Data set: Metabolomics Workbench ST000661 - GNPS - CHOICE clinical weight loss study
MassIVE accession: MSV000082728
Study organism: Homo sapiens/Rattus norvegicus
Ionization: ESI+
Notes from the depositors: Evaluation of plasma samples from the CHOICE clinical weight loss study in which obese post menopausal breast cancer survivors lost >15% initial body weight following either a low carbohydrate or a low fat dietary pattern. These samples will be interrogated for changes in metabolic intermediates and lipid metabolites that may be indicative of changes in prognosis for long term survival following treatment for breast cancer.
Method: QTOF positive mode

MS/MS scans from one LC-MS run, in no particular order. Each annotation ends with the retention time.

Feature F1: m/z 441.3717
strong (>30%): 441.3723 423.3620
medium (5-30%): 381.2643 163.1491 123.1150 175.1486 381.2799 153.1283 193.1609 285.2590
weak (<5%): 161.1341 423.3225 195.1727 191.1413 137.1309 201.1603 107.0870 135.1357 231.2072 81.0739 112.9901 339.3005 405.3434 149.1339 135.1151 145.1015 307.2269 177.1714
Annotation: Ion formula C30H49O2+; adduct and structure open. Estimated probability 1.00. tR 258 s.
Annotated peaks: 145.1015 C11H13+ | 153.1283 C10H17O+ | 163.1491 C12H19+ | 175.1486 C13H19+ | 285.2590 C21H33+ | 423.3620 C30H47O+ | 441.3723 C30H49O2+ (precursor)
Possible structures for C30H52O4 [M+H-2H2O]+ (probability): Protopanaxatriol, CC(C)=CCCC(C)(O)C1CCC2(C)C1C(O)CC1C3(C)CCC(O)C(C)(C)C3C(O)CC12C: 0.30 | something else: 0.70

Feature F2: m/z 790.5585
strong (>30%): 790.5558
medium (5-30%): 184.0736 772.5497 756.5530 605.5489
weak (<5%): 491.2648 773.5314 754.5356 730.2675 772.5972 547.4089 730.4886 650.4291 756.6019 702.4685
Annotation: Fragments are those of a phosphatidylserine. Mass fits PS 36:1, C42H80NO10P, as [M+H]+. Only the total of carbons and double bonds is known. tR 265 s.
Annotated peaks: 491.2648 C23H42NO8P+• | 605.5489 C39H73O4+ | 754.5356 C42H77NO8P+ | 772.5497 C42H79NO9P+ | 773.5314 C42H78O10P+ | 790.5558 C42H81NO10P+ (precursor)

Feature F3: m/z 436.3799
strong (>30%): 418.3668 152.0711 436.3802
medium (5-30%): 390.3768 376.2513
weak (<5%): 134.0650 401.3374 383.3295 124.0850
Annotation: Ion formula C27H50NO3+; adduct and structure open. Estimated probability 0.99. tR 187 s.
Annotated peaks: 152.0711 C8H10NO2+ | 418.3668 C27H48NO2+ | 436.3802 C27H50NO3+ (precursor)

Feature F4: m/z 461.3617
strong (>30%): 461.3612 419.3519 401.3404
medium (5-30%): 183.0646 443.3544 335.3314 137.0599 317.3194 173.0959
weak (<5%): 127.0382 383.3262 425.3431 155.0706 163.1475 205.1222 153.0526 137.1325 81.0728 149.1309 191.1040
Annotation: Ion formula C29H49O4+; adduct and structure open. Estimated probability 0.97. tR 253 s.
Annotated peaks: 127.0382 C6H7O3+ | 137.0599 C8H9O2+ | 155.0706 C8H11O3+ | 163.1475 C12H19+ | 173.0959 C12H13O+ | 183.0646 C9H11O4+ | 317.3194 C23H41+ | 335.3314 C23H43O+ | 401.3404 C27H45O2+ | 419.3519 C27H47O3+ | 425.3431 C29H45O2+ | 443.3544 C29H47O3+ | 461.3612 C29H49O4+ (precursor)

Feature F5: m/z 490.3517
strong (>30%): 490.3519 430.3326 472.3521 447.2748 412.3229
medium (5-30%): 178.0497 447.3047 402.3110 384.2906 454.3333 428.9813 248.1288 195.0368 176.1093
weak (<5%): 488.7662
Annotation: Ion formula C29H48NO5+; adduct and structure open. Class: Steroids and steroid derivatives. Estimated probability 0.94. tR 175 s.
Annotated peaks: 178.0497 C9H8NO3+ | 248.1288 C14H18NO3+ | 384.2906 C25H38NO2+ | 412.3229 C27H42NO2+ | 430.3326 C27H44NO3+ | 454.3333 C29H44NO3+ | 490.3519 C29H48NO5+ (precursor)

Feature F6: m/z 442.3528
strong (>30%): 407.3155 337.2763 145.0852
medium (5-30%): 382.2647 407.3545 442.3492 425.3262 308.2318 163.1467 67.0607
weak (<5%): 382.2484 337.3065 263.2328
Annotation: Ion formula C25H48NO5+; adduct and structure open. Estimated probability 0.97. tR 210 s.
Annotated peaks: 145.0852 C7H13O3+ | 337.2763 C24H35N+• | 407.3155 C25H43O4+ | 425.3262 C25H45O5+ | 442.3492 C25H48NO5+ (precursor)

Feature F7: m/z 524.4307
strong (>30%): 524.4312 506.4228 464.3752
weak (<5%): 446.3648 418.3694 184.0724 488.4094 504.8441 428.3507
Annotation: Tentative composition C31H58NO5+. Estimated probability 0.73. tR 229 s.
Annotated peaks: 418.3694 C27H48NO2+ | 446.3648 C28H48NO3+ | 464.3752 C28H50NO4+ | 488.4094 C31H54NO3+ | 506.4228 C31H56NO4+ | 524.4312 C31H58NO5+ (precursor)

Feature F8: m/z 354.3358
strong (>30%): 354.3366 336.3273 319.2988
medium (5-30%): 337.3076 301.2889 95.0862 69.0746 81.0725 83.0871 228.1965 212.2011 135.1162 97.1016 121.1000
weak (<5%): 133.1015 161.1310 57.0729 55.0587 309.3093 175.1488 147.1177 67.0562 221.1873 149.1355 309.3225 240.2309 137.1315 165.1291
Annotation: Ion formula C22H44NO2+; adduct and structure open. Estimated probability 1.00. tR 162 s.
Annotated peaks: 95.0862 C7H11+ | 97.1016 C7H13+ | 133.1015 C10H13+ | 135.1162 C10H15+ | 147.1177 C11H15+ | 175.1488 C13H19+ | 212.2011 C13H26NO+ | 228.1965 C13H26NO2+ | 301.2889 C22H37+ | 319.2988 C22H39O+ | 336.3273 C22H42NO+ | 354.3366 C22H44NO2+ (precursor)

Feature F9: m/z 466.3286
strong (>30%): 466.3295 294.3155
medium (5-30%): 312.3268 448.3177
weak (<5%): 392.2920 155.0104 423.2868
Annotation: Ion formula C23H49NO6P+; adduct and structure open. Class: Glycerophospholipids. Estimated probability 1.00. tR 173 s.
Annotated peaks: 294.3155 C20H40N+ | 312.3268 C20H42NO+ | 392.2920 C20H43NO4P+ | 448.3177 C23H47NO5P+ | 466.3295 C23H49NO6P+ (precursor)

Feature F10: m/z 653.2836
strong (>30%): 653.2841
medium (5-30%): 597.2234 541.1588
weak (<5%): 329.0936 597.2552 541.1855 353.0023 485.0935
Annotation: Best formula C36H39F3N2O6 as [M+H]+; not identified further. tR 226 s.
Annotated peaks: 485.0935 C24H16F3N2O6+ | 541.1588 C28H24F3N2O6+ | 541.1855 C30H28F3O6+ | 597.2234 C32H32F3N2O6+ | 653.2841 C36H40F3N2O6+ (precursor)

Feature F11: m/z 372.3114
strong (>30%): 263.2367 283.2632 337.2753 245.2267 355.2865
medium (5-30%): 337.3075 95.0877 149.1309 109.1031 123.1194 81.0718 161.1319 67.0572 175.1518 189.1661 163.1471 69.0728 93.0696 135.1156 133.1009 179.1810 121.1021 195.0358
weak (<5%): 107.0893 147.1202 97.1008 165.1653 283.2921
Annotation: [M+NH4]+ of MG 18:2, C21H38O4. Estimated probability 0.94. tR 137 s.
Annotated peaks: 93.0696 C7H9+ | 97.1008 C7H13+ | 121.1021 C9H13+ | 133.1009 C10H13+ | 161.1319 C12H17+ | 245.2267 C18H29+ | 263.2367 C18H31O+ | 283.2632 C18H35O2+ | 337.2753 C21H37O3+ | 355.2865 C21H39O4+

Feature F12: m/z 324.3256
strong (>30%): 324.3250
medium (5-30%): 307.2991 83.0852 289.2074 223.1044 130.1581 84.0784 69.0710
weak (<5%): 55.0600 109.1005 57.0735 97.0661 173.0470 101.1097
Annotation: Ion formula C21H42NO+; adduct and structure open. Estimated probability 0.97. tR 245 s.
Annotated peaks: 69.0710 C5H9+ | 83.0852 C6H11+ | 109.1005 C8H13+ | 307.2991 C21H39O+ | 324.3250 C21H42NO+ (precursor)

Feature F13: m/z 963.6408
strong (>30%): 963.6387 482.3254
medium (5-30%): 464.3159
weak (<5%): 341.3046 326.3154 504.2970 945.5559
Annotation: Ion formula C46H97N2O14P2+; adduct and structure open. Class: Glycerophospholipids. Estimated probability 0.95. tR 154 s.
Annotated peaks: 341.3046 C21H41O3+ | 963.6387 C46H97N2O14P2+ (precursor)

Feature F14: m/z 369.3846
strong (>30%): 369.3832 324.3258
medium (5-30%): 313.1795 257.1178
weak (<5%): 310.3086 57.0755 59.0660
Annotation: C23H49N2O+; most likely C23H48N2O as [M+H]+. No structure assigned. Estimated probability 0.92. tR 217 s.
Annotated peaks: 324.3258 C21H42NO+ | 369.3832 C23H49N2O+ (precursor)
Possible structures for C23H48N2O [M+H]+ (probability): Stearamidopropyl dimethylamine, CCCCCCCCCCCCCCCCCC(=O)NCCCN(C)C: 0.48 | N-[3-(dimethylamino)propyl]-16-methylheptadecanamide, CC(C)CCCCCCCCCCCCCCC(=O)NCCCN(C)C: 0.10 | something else: 0.42

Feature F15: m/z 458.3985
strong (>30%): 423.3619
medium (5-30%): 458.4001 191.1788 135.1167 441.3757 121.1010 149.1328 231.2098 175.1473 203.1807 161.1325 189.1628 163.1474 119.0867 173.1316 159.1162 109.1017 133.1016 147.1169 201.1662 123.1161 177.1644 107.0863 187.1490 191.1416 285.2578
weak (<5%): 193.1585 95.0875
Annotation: C30H52NO2+; most likely C30H48O2 as [M+NH4]+. No structure assigned. Estimated probability 0.97. tR 256 s.
Annotated peaks: 107.0863 C8H11+ | 109.1017 C8H13+ | 121.1010 C9H13+ | 123.1161 C9H15+ | 133.1016 C10H13+ | 135.1167 C10H15+ | 147.1169 C11H15+ | 149.1328 C11H17+ | 159.1162 C12H15+ | 161.1325 C12H17+ | 163.1474 C12H19+ | 177.1644 C13H21+ | 187.1490 C14H19+ | 191.1788 C14H23+ | 193.1585 C13H21O+ | 203.1807 C15H23+ | 231.2098 C17H27+ | 285.2578 C21H33+ | 423.3619 C30H47O+ | 458.4001 C30H52NO2+ (precursor)

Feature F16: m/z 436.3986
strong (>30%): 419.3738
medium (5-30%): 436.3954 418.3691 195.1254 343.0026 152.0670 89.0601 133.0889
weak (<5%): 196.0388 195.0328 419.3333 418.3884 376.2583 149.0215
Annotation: C24H54NO5+; most likely C24H50O5 as [M+NH4]+. No structure assigned. Class: Organooxygen compounds. Estimated probability 0.94. tR 223 s.
Annotated peaks: 418.3884 C24H52NO4+ | 419.3738 C24H51O5+ | 436.3954 C24H54NO5+ (precursor)
Possible structures for C24H50O5 [M+NH4]+ (probability): 2-[2-[2-(2-hexadecoxyethoxy)ethoxy]ethoxy]ethanol, CCCCCCCCCCCCCCCCOCCOCCOCCOCCO: 0.46 | something else: 0.54

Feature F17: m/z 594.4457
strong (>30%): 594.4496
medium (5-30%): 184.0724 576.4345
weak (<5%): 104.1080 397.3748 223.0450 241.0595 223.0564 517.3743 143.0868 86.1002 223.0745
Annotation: Fragments are those of a lysophosphatidylcholine. Mass fits LPC 23:0, C31H64NO7P, as [M+H]+. tR 283 s.
Annotated peaks: 104.1080 C5H14NO+ | 184.0724 C9H12O4+• | 594.4496 C31H65NO7P+ (precursor)

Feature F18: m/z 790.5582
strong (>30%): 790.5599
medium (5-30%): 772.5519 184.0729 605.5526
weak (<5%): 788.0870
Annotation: Ion formula C42H81NO10P+; adduct and structure open. Class: Glycerophospholipids. Estimated probability 0.92. tR 211 s.
Annotated peaks: 184.0729 C5H15NO4P+ | 605.5526 C39H73O4+ | 772.5519 C42H79NO9P+ | 790.5599 C42H81NO10P+ (precursor)

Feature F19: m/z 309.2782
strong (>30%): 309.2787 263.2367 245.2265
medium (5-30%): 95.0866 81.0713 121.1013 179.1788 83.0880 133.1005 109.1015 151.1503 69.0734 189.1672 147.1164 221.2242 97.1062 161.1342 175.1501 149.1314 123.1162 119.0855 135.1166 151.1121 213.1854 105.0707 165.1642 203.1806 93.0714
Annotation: C20H37O2+; most likely C20H36O2 as [M+H]+. No structure assigned. Estimated probability 0.94. tR 278 s.
Annotated peaks: 95.0866 C7H11+ | 105.0707 C8H9+ | 109.1015 C8H13+ | 119.0855 C9H11+ | 121.1013 C9H13+ | 123.1162 C9H15+ | 133.1005 C10H13+ | 135.1166 C10H15+ | 147.1164 C11H15+ | 151.1121 C10H15O+ | 165.1642 C12H21+ | 179.1788 C13H23+ | 213.1854 C13H25O2+ | 245.2265 C18H29+ | 263.2367 C18H31O+ | 309.2787 C20H37O2+ (precursor)
